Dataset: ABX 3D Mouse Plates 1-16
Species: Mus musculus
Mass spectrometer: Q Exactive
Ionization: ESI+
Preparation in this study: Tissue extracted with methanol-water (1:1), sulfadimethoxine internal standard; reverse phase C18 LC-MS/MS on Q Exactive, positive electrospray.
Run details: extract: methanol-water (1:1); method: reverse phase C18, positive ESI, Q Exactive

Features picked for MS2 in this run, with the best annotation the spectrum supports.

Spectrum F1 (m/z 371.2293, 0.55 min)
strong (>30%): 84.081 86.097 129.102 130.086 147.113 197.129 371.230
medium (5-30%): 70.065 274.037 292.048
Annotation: The ion is C17H31N4O5+. Class: Polypeptides.
Fragment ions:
  m/z 70.065 C4H8N+
  m/z 84.081 C5H10N+
  m/z 86.097 C5H12N+
  m/z 129.102 C6H13N2O+
  m/z 130.086 C6H12NO2+
  m/z 147.113 C6H15N2O2+
  m/z 197.129 C10H17N2O2+
  m/z 371.230 C17H31N4O5+ (precursor)
Candidates, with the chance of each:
  Pyroglutamylisoleucyllysine, CCC(C)C(NC(=O)C1CCC(=O)N1)C(=O)NC(CCCCN)C(=O)O as [M+H]+ (21%)
  PyroGlu-Leu-Lys, CC(C)CC(NC(=O)C1CCC(=O)N1)C(=O)NC(CCCCN)C(=O)O as [M+H]+ (7%)
  glutamylisoleucyllysine, CCC(C)C(NC(=O)C(N)CCC(=O)O)C(=O)NC(CCCCN)C(=O)O as [M+H-H2O]+ (4%)
  glutamylleucyllysine, CC(C)CC(NC(=O)C(N)CCC(=O)O)C(=O)NC(CCCCN)C(=O)O as [M+H-H2O]+ (4%)
  other (64%)

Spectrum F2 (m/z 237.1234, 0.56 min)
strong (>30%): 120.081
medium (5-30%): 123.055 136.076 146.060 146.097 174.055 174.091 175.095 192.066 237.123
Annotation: The ion is C12H17N2O3+.
Fragment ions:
  m/z 120.081 C8H10N+
  m/z 123.055 C6H7N2O+
  m/z 136.076 C8H10NO+
  m/z 146.060 C9H8NO+ (C3H9NO2 lost)
  m/z 146.097 C10H12N+ (C2H5NO3 lost)
  m/z 174.055 C10H8NO2+ (C2H9NO lost)
  m/z 174.091 C11H12NO+ (CH5NO2 lost)
  m/z 192.066 C10H10NO3+ (C2H7N lost)
  m/z 237.123 C12H17N2O3+ (precursor)
Candidates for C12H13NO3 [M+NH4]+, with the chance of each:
  3-phenyl-2-(prop-2-enoylamino)propanoic acid, C=CC(=O)NC(Cc1ccccc1)C(=O)O (21%)
  other (79%)

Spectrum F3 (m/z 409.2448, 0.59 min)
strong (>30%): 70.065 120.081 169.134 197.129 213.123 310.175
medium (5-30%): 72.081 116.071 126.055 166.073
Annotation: Likely formula C20H32N4O5 ([M+H]+, ion C20H33N4O5+).
Fragment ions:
  m/z 70.065 C4H8N+
  m/z 72.081 C4H10N+
  m/z 116.071 C5H10NO2+
  m/z 120.081 C8H10N+
  m/z 126.055 C6H8NO2+
  m/z 169.134 C9H17N2O+
  m/z 197.129 C10H17N2O2+
  m/z 213.123 C10H17N2O3+
  m/z 310.175 C15H24N3O4+ (C5H9NO lost)
Candidates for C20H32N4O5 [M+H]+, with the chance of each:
  CC(C)C(N)C(=O)N1CCCC1C(=O)N1CCCC1C(=O)N1CCCC1C(=O)O (in silico) (22%)
  other (78%)

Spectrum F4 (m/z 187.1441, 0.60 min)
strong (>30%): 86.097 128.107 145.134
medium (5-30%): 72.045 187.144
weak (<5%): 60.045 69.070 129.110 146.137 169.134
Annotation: N-(5-acetamidopentyl)acetamide, C9H18N2O2, [M+H]+, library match (level 2). SMILES N(CCCCCNC(C)=O)C(C)=O. (Carboxylic acids and derivatives).
Fragment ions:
  m/z 60.045 C2H6NO+
  m/z 69.070 C5H9+
  m/z 72.045 C3H6NO+
  m/z 86.097 C5H12N+
  m/z 128.107 C7H14NO+ (*CCCCCNC(C)=O)
  m/z 145.134 C7H17N2O+ (C2H2O lost)
  m/z 169.134 C9H17N2O+ (H2O lost)
  m/z 187.144 C9H19N2O2+ (precursor)

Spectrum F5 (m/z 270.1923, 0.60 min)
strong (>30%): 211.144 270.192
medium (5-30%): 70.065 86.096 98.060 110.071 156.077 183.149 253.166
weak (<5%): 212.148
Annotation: Likely formula C12H23N5O2 ([M+H]+, ion C12H24N5O2+). Class: Carboxylic acids and derivatives.
Fragment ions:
  m/z 70.065 C4H8N+
  m/z 86.096 C5H12N+
  m/z 98.060 C5H8NO+
  m/z 110.071 C5H8N3+
  m/z 156.077 C6H10N3O2+
  m/z 183.149 C10H19N2O+ (C2H5N3O lost)
  m/z 211.144 C11H19N2O2+ (CH5N3 lost)
  m/z 253.166 C12H21N4O2+ (NH3 lost)
  m/z 270.192 C12H24N5O2+ (precursor)
Candidates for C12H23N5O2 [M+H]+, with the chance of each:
  cyclo(L-Leu-Arg), CC(C)CC1NC(=O)C(CCCNC(=N)N)NC1=O (44%)
  CCC(C)C1NC(=O)C(CCCNC(=N)N)NC1=O (in silico) (7%)
  other (49%)

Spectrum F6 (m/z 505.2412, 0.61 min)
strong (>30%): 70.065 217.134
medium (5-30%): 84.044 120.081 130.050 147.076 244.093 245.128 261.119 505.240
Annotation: Likely formula C23H32N6O7 ([M+H]+, ion C23H33N6O7+). Class: Polypeptides.
Fragment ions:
  m/z 70.065 C4H8N+
  m/z 84.044 C4H6NO+
  m/z 120.081 C8H10N+
  m/z 130.050 C5H8NO3+
  m/z 147.076 C5H11N2O3+
  m/z 217.134 C13H17N2O+
  m/z 244.093 C9H14N3O5+
  m/z 245.128 C14H17N2O2+
  m/z 261.119 C9H17N4O5+
  m/z 505.240 C23H33N6O7+ (precursor)
Candidates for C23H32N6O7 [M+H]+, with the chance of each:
  NC(=O)CCC(NC(=O)C(CC(N)=O)NC(=O)C(Cc1ccccc1)NC(=O)C1CCCN1)C(=O)O (in silico) (22%)
  other (78%)

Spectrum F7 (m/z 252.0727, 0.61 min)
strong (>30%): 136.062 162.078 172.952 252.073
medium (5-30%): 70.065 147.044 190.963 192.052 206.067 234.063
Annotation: Likely formula C9H9N5O4 ([M+H]+, ion C9H10N5O4+). Class: Carboxylic acids and derivatives.
Fragment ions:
  m/z 136.062 C5H6N5+
  m/z 162.078 C7H8N5+ (C2H2O4 lost)
  m/z 192.052 C7H6N5O2+ (C2H4O2 lost)
  m/z 206.067 C8H8N5O2+ (CH2O2 lost)
  m/z 234.063 C9H8N5O3+ (H2O lost)
  m/z 252.073 C9H10N5O4+ (precursor)
Candidates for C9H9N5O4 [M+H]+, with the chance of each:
  2-(9H-purin-6-ylamino)butanedioic acid, O=C(O)CC(Nc1ncnc2[nH]cnc12)C(=O)O (49%)
  O=C(O)CC(N=c1ncnc2[nH][nH]cc1-2)C(=O)O (in silico) (4%)
  other (47%)

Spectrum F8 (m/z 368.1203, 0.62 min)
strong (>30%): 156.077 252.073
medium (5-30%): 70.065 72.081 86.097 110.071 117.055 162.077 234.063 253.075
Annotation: Likely formula C14H17N5O7 ([M+H]+, ion C14H18N5O7+). Class: Purine nucleosides.
Fragment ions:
  m/z 70.065 C4H8N+
  m/z 72.081 C4H10N+
  m/z 86.097 C5H12N+
  m/z 110.071 C5H8N3+
  m/z 117.055 C5H9O3+
  m/z 156.077 C6H10N3O2+
  m/z 162.077 C7H8N5+
  m/z 234.063 C9H8N5O3+
  m/z 252.073 C9H10N5O4+
Candidates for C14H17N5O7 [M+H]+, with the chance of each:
  O=C(O)CC(Nc1ncnc2c1ncn2C1CC(O)C(CO)O1)C(=O)O (in silico) (22%)
  other (78%)

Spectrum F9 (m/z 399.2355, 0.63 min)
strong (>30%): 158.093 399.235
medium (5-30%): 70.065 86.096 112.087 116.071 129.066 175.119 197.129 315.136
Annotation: Likely formula C17H30N6O5 ([M+H]+, ion C17H31N6O5+). Class: Polypeptides.
Fragment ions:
  m/z 70.065 C4H8N+
  m/z 86.096 C5H12N+
  m/z 112.087 C5H10N3+
  m/z 116.071 C5H10NO2+
  m/z 129.066 C5H9N2O2+
  m/z 158.093 C6H12N3O2+
  m/z 175.119 C6H15N4O2+
  m/z 197.129 C10H17N2O2+
  m/z 399.235 C17H31N6O5+ (precursor)
Candidates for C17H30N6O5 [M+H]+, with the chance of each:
  CC(C)CC(NC(=O)C1CCC(=O)N1)C(=O)NC(CCCN=C(N)N)C(=O)O (45%)
  Pyroglutamylisoleucylarginine, CCC(C)C(NC(=O)C1CCC(=O)N1)C(=O)NC(CCCN=C(N)N)C(=O)O (12%)
  other (43%)

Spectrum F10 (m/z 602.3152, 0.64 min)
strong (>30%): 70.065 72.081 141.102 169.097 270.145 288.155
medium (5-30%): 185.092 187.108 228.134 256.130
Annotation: Likely formula C25H43N7O10 ([M+H]+, ion C25H44N7O10+). Class: Polypeptides.
Fragment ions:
  m/z 70.065 C4H8N+
  m/z 72.081 C4H10N+
  m/z 141.102 C7H13N2O+
  m/z 169.097 C8H13N2O2+
  m/z 185.092 C8H13N2O3+
  m/z 187.108 C8H15N2O3+
  m/z 228.134 C10H18N3O3+

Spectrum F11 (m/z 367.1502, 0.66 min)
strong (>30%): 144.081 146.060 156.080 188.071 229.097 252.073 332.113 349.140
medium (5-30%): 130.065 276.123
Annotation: Formula C17H22N2O7, ion [M+H]+. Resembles 1-beta-D-Glucopyranosyl-L-tryptophan (NC(Cc1cn(C2OC(CO)C(O)C(O)C2O)c2ccccc12)C(=O)O) but not peak for peak; possibly an isomer.
Fragment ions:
  m/z 130.065 C9H8N+
  m/z 144.081 C10H10N+
  m/z 146.060 C9H8NO+
  m/z 156.080 C11H10N+
  m/z 188.071 C11H10NO2+
  m/z 229.097 C13H13N2O2+
  m/z 276.123 C15H18NO4+ (C2H5NO3 lost)
  m/z 332.113 C17H18NO6+ (H2O + NH3 lost)

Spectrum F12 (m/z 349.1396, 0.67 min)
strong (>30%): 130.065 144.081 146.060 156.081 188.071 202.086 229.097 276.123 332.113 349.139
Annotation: The ion is C17H21N2O6+.
Fragment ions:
  m/z 130.065 C9H8N+
  m/z 144.081 C10H10N+
  m/z 146.060 C9H8NO+
  m/z 156.081 C11H10N+
  m/z 188.071 C11H10NO2+
  m/z 202.086 C12H12NO2+
  m/z 229.097 C13H13N2O2+
  m/z 276.123 C15H18NO4+ (C2H3NO2 lost)
  m/z 332.113 C17H18NO6+ (NH3 lost)
  m/z 349.139 C17H21N2O6+ (precursor)

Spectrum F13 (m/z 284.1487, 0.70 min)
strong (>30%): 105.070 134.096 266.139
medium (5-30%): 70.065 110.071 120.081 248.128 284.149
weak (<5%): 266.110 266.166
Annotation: Likely formula C14H21NO5 ([M+H]+, ion C14H22NO5+).
Fragment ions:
  m/z 70.065 C4H8N+
  m/z 105.070 C8H9+
  m/z 120.081 C8H10N+
  m/z 134.096 C9H12N+
  m/z 248.128 C14H18NO3+ (2 H2O lost)
  m/z 266.139 C14H20NO4+ (H2O lost)
  m/z 284.149 C14H22NO5+ (precursor)

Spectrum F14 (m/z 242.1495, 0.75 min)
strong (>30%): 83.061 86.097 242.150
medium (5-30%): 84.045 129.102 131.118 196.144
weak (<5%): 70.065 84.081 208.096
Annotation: The ion is C11H20N3O3+.
Fragment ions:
  m/z 70.065 C4H8N+
  m/z 83.061 C4H7N2+
  m/z 84.045 C4H6NO+
  m/z 84.081 C5H10N+
  m/z 86.097 C5H12N+
  m/z 129.102 C6H13N2O+
  m/z 131.118 C6H15N2O+
  m/z 196.144 C10H18N3O+ (CH2O2 lost)
  m/z 242.150 C11H20N3O3+ (precursor)

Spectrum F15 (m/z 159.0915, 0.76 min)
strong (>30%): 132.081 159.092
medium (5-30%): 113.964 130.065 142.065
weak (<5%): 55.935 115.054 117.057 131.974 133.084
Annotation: The ion is C10H11N2+.
Fragment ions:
  m/z 115.054 C9H7+ (CH4N2 lost)
  m/z 130.065 C9H8N+ (CH3N lost)
  m/z 132.081 C9H10N+ (HCN lost)
  m/z 142.065 C10H8N+ (NH3 lost)
  m/z 159.092 C10H11N2+ (precursor)

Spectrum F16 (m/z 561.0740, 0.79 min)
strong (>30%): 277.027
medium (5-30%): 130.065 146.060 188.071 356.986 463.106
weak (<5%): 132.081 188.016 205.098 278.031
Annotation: No annotation.

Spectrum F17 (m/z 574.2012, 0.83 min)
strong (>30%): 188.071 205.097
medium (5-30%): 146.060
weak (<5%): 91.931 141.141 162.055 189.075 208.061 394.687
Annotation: Unassigned.

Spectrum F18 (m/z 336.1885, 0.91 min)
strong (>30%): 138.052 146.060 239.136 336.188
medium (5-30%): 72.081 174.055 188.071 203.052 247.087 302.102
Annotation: Likely formula C15H27N3O4 ([M+Na]+, ion C15H27N3NaO4+).
Fragment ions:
  m/z 72.081 C4H10N+
  m/z 138.052 C5H9NNaO2+
  m/z 146.060 C9H8NO+
  m/z 174.055 C10H8NO2+
  m/z 239.136 C10H20N2NaO3+ (C5H7NO lost)
  m/z 336.188 C15H27N3NaO4+ (precursor)
Candidates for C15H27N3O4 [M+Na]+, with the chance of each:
  Val-Val-Pro, CC(C)C(N)C(=O)NC(C(=O)N1CCCC1C(=O)O)C(C)C (44%)
  other (56%)

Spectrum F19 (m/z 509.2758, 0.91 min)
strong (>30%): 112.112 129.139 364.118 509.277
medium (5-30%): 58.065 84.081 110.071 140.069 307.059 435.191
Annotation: Likely formula C28H36N4O5 ([M+H]+, ion C28H37N4O5+).
Fragment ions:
  m/z 58.065 C3H8N+
  m/z 84.081 C5H10N+
  m/z 110.071 C5H8N3+
  m/z 112.112 C7H14N+
  m/z 129.139 C7H17N2+
  m/z 307.059 C18H11O5+
  m/z 364.118 C21H18NO5+
  m/z 435.191 C25H27N2O5+ (C3H10N2 lost)
  m/z 509.277 C28H37N4O5+ (precursor)

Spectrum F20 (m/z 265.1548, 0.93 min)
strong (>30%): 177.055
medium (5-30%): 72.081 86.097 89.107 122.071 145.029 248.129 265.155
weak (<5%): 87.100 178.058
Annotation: C14H20N2O3, seen as [M+H]+. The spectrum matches Feruloylputrescine, c1(OC)cc(C=CC(=O)NCCCCN)ccc1O (MSI level 2). (Phenylpropanoids and polyketides / Cinnamic acids and derivatives).
Fragment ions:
  m/z 72.081 C4H10N+ (*CCCCN)
  m/z 89.107 C4H13N2+ (*NCCCCN)
  m/z 145.029 C9H5O2+
  m/z 177.055 C10H9O3+ feruloyl acylium
  m/z 248.129 C14H18NO3+ (NH3 lost)
  m/z 265.155 C14H21N2O3+ (precursor)

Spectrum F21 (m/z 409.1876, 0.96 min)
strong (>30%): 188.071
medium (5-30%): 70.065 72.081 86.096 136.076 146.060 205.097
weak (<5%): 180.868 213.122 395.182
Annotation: The ion is C22H25N4O4+.
Fragment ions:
  m/z 70.065 C4H8N+
  m/z 72.081 C4H10N+
  m/z 86.096 C5H12N+
  m/z 136.076 C8H10NO+
  m/z 146.060 C9H8NO+
  m/z 188.071 C11H10NO2+
  m/z 205.097 C11H13N2O2+
Candidates, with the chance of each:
  Tryptophan, NC(Cc1c[nH]c2ccccc12)C(=O)O as [2M+H]+ (30%)
  NCC(=O)NC(Cc1ccccc1)C(=O)NC(Cc1c[nH]c2ccccc12)C(=O)O as [M+H]+ (8%)
  other (62%)

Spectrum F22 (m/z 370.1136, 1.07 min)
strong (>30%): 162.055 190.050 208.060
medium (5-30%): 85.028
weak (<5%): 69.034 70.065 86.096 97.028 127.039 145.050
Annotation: The ion is C16H20NO9+.
Fragment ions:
  m/z 70.065 C4H8N+
  m/z 85.028 C4H5O2+
  m/z 162.055 C9H8NO2+
  m/z 190.050 C10H8NO3+
  m/z 208.060 C10H10NO4+

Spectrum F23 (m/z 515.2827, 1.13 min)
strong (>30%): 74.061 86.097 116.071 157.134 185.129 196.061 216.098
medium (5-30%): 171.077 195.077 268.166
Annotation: Likely formula C22H38N6O8 ([M+H]+, ion C22H39N6O8+). Class: Polypeptides.
Fragment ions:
  m/z 74.061 C3H8NO+
  m/z 86.097 C5H12N+
  m/z 116.071 C5H10NO2+
  m/z 157.134 C8H17N2O+
  m/z 171.077 C7H11N2O3+
  m/z 185.129 C9H17N2O2+
  m/z 195.077 C9H11N2O3+
  m/z 196.061 C9H10NO4+
  m/z 216.098 C8H14N3O4+
  m/z 268.166 C13H22N3O3+
Candidates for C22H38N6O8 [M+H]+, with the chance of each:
  CC(C)CC(NC(=O)C(C)N)C(=O)NC(C(=O)NC(CC(N)=O)C(=O)N1CCCC1C(=O)O)C(C)O (in silico) (17%)
  other (83%)

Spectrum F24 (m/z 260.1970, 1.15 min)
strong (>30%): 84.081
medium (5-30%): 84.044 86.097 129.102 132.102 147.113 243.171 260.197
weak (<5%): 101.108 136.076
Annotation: Putatively H-Lys-Leu-OH (C12H25N3O3, [M+H]+): CC(C)CC(NC(=O)C(N)CCCCN)C(=O)O Ambiguous: Lysyl-Isoleucine (CCC(C)C(NC(=O)C(N)CCCCN)C(=O)O) fits too. (Organic acids and derivatives / Carboxylic acids and derivatives).
Fragment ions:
  m/z 84.081 C5H10N+
  m/z 86.097 C5H12N+
  m/z 101.108 C5H13N2+
  m/z 129.102 C6H13N2O+
  m/z 132.102 C6H14NO2+
  m/z 147.113 C6H15N2O2+
  m/z 243.171 C12H23N2O3+ (NH3 lost)
  m/z 260.197 C12H26N3O3+ (precursor)

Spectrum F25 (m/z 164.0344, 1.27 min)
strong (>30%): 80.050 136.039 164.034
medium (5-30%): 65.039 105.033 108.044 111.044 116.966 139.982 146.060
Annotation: The ion is C8H6NO3+.
Fragment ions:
  m/z 65.039 C5H5+ (C3HNO3 lost)
  m/z 80.050 C5H6N+ (C3O3 lost)
  m/z 105.033 C7H5O+ (CHNO2 lost)
  m/z 108.044 C6H6NO+ (C2O2 lost)
  m/z 136.039 C7H6NO2+ (CO lost)
  m/z 164.034 C8H6NO3+ (precursor)
Candidates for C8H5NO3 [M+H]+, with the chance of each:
  O=c1[nH]c2ccccc2oc1=O (15%)
  O=C1Oc2ccccc2C1=NO (in silico) (4%)
  other (81%)

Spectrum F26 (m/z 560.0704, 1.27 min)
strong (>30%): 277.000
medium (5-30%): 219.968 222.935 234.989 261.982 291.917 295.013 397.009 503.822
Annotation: No confident match or formula.

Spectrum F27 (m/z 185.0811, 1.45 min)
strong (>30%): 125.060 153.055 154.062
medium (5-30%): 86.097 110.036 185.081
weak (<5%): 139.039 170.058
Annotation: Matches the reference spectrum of 3,4,5-Trimethoxyphenol. Formula C9H12O4, ion [M+H]+, structure O(C)c1cc(O)cc(OC)c1OC.
Fragment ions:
  m/z 125.060 C7H9O2+ (C2H4O2 lost)
  m/z 139.039 C7H7O3+ (C2H6O lost)
  m/z 153.055 C8H9O3+ (CH4O lost)
  m/z 154.062 C8H10O3+•
  m/z 185.081 C9H13O4+ (precursor)

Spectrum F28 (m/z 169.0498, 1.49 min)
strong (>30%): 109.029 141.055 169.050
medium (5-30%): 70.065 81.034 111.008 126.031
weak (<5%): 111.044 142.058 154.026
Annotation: Likely formula C8H8O4 ([M+H]+, ion C8H9O4+).
Fragment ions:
  m/z 81.034 C5H5O+ (C3H4O3 lost)
  m/z 109.029 C6H5O2+ (C2H4O2 lost)
  m/z 111.008 C5H3O3+ (C3H6O lost)
  m/z 111.044 C6H7O2+ (C2H2O2 lost)
  m/z 126.031 C6H6O3+•
  m/z 141.055 C7H9O3+ (CO lost)
  m/z 169.050 C8H9O4+ (precursor)
Candidates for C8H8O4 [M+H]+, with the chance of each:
  2,6-Dimethoxyquinone, COC1=CC(=O)C=C(OC)C1=O (30%)
  2,5-Dimethoxy-1,4-benzoquinone, COC1=CC(=O)C(OC)=CC1=O (17%)
  4,5-dimethoxycyclohexa-3,5-diene-1,2-dione, COC1=CC(=O)C(=O)C=C1OC (9%)
  3,5-dimethoxycyclohexa-3,5-diene-1,2-dione, COC1=CC(=O)C(=O)C(OC)=C1 (5%)
  other (39%)

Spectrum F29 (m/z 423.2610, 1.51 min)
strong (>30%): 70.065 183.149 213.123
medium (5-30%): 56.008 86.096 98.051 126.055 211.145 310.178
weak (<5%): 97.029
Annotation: Likely formula C21H34N4O5 ([M+H]+, ion C21H35N4O5+). Class: Polypeptides.
Fragment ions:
  m/z 70.065 C4H8N+
  m/z 86.096 C5H12N+
  m/z 97.029 C5H5O2+
  m/z 126.055 C6H8NO2+
  m/z 183.149 C10H19N2O+
  m/z 211.145 C11H19N2O2+
  m/z 213.123 C10H17N2O3+
Candidates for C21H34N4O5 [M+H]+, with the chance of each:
  CC(C)CC(N)C(=O)N1CCCC1C(=O)N1CCCC1C(=O)N1CCCC1C(=O)O (in silico) (12%)
  CCC(C)C(N)C(=O)N1CCCC1C(=O)N1CCCC1C(=O)N1CCCC1C(=O)O (in silico) (9%)
  other (79%)

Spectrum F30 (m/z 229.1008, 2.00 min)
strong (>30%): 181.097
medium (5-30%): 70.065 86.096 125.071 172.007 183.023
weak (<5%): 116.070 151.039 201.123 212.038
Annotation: Likely formula C10H16N2O2S ([M+H]+, ion C10H17N2O2S+). Class: Carboxylic acids and derivatives.
Fragment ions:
  m/z 70.065 C4H8N+
  m/z 86.096 C5H12N+
  m/z 125.071 C6H9N2O+
  m/z 181.097 C9H13N2O2+ (CH4S lost)
Candidates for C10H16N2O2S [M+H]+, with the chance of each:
  cyclo(methionylpropyl), CSCCC1NC(=O)C2CCCN2C1=O (49%)
  other (51%)

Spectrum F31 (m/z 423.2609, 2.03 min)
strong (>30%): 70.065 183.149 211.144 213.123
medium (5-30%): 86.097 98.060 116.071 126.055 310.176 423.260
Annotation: Likely formula C21H34N4O5 ([M+H]+, ion C21H35N4O5+). Class: Polypeptides.
Fragment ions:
  m/z 70.065 C4H8N+
  m/z 86.097 C5H12N+
  m/z 98.060 C5H8NO+
  m/z 116.071 C5H10NO2+
  m/z 126.055 C6H8NO2+
  m/z 183.149 C10H19N2O+
  m/z 211.144 C11H19N2O2+
  m/z 213.123 C10H17N2O3+
  m/z 310.176 C15H24N3O4+
  m/z 423.260 C21H35N4O5+ (precursor)
Candidates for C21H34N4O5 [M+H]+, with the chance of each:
  CC(C)CC(N)C(=O)N1CCCC1C(=O)N1CCCC1C(=O)N1CCCC1C(=O)O (in silico) (12%)
  CCC(C)C(N)C(=O)N1CCCC1C(=O)N1CCCC1C(=O)N1CCCC1C(=O)O (in silico) (9%)
  other (79%)

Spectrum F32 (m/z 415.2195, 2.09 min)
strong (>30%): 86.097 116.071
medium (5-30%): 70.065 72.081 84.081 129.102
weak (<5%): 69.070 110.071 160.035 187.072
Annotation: Likely formula C18H30N4O7 ([M+H]+, ion C18H31N4O7+).
Fragment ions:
  m/z 70.065 C4H8N+
  m/z 72.081 C4H10N+
  m/z 84.081 C5H10N+
  m/z 86.097 C5H12N+
  m/z 116.071 C5H10NO2+
  m/z 129.102 C6H13N2O+
  m/z 187.072 C7H11N2O4+

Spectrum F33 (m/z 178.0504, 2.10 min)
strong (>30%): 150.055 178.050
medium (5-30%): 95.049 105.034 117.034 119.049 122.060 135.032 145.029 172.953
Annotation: The ion is C9H8NO3+.
Fragment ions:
  m/z 95.049 C6H7O+ (C3HNO2 lost)
  m/z 105.034 C7H5O+ (C2H3NO2 lost)
  m/z 117.034 C8H5O+ (CH3NO2 lost)
  m/z 119.049 C8H7O+ (CHNO2 lost)
  m/z 122.060 C7H8NO+ (C2O2 lost)
  m/z 135.032 C7H5NO2+•
  m/z 150.055 C8H8NO2+ (CO lost)
  m/z 178.050 C9H8NO3+ (precursor)

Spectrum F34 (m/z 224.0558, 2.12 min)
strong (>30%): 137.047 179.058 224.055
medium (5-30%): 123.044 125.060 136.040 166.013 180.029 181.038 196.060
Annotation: The ion is C10H10NO5+.
Fragment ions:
  m/z 123.044 C7H7O2+
  m/z 125.060 C7H9O2+ (C3HNO3 lost)
  m/z 136.040 C7H6NO2+ (C3H4O3 lost)
  m/z 137.047 C7H7NO2+•
  m/z 166.013 C7H4NO4+ (C3H6O lost)
  m/z 179.058 C9H9NO3+•
  m/z 180.029 C8H6NO4+ (C2H4O lost)
  m/z 181.038 C8H7NO4+•
  m/z 196.060 C9H10NO4+ (CO lost)
  m/z 224.055 C10H10NO5+ (precursor)

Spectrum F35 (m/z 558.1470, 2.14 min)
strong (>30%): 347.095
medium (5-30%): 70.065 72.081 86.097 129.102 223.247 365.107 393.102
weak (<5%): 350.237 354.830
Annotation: Likely formula C21H29NO15 ([M+Na]+, ion C21H29NNaO15+).
Fragment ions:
  m/z 70.065 C4H8N+
  m/z 72.081 C4H10N+
  m/z 86.097 C5H12N+
  m/z 347.095 C12H20NaO10+
Candidates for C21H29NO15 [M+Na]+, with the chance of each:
  COc1ccc2c(c1)OC(OC1OC(COC3OC(CO)C(O)C(O)C3O)C(O)C(O)C1O)C(=O)N2O (in silico) (7%)
  COc1ccc2c(c1)OC(OC1OC(CO)C(OC3OC(CO)C(O)C(O)C3O)C(O)C1O)C(=O)N2O (in silico) (5%)
  other (88%)

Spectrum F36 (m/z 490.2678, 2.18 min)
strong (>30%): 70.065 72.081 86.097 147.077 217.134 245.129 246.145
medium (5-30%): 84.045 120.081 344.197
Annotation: Likely formula C24H35N5O6 ([M+H]+, ion C24H36N5O6+). Class: Polypeptides.
Fragment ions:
  m/z 70.065 C4H8N+
  m/z 72.081 C4H10N+
  m/z 84.045 C4H6NO+
  m/z 86.097 C5H12N+
  m/z 120.081 C8H10N+
  m/z 147.077 C5H11N2O3+
  m/z 217.134 C13H17N2O+
  m/z 245.129 C14H17N2O2+
  m/z 246.145 C10H20N3O4+
  m/z 344.197 C19H26N3O3+
Candidates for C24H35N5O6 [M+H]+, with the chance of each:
  CC(C)C(NC(=O)C(Cc1ccccc1)NC(=O)C1CCCN1)C(=O)NC(CCC(N)=O)C(=O)O (in silico) (23%)
  other (77%)

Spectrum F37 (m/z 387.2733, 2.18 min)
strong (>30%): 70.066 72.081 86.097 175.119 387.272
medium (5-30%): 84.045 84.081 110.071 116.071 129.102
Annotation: Likely formula C17H34N6O4 ([M+H]+, ion C17H35N6O4+).
Fragment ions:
  m/z 70.066 C4H8N+
  m/z 72.081 C4H10N+
  m/z 84.045 C4H6NO+
  m/z 84.081 C5H10N+
  m/z 86.097 C5H12N+
  m/z 110.071 C5H8N3+
  m/z 116.071 C5H10NO2+
  m/z 129.102 C6H13N2O+
  m/z 175.119 C6H15N4O2+
  m/z 387.272 C17H35N6O4+ (precursor)

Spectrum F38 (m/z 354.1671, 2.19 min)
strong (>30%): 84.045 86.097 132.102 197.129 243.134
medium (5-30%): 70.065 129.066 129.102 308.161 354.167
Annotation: The ion is C16H24N3O6+.
Fragment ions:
  m/z 70.065 C4H8N+
  m/z 84.045 C4H6NO+
  m/z 86.097 C5H12N+
  m/z 129.066 C5H9N2O2+
  m/z 129.102 C6H13N2O+
  m/z 132.102 C6H14NO2+
  m/z 197.129 C10H17N2O2+
  m/z 243.134 C11H19N2O4+
  m/z 308.161 C15H22N3O4+ (CH2O2 lost)
  m/z 354.167 C16H24N3O6+ (precursor)
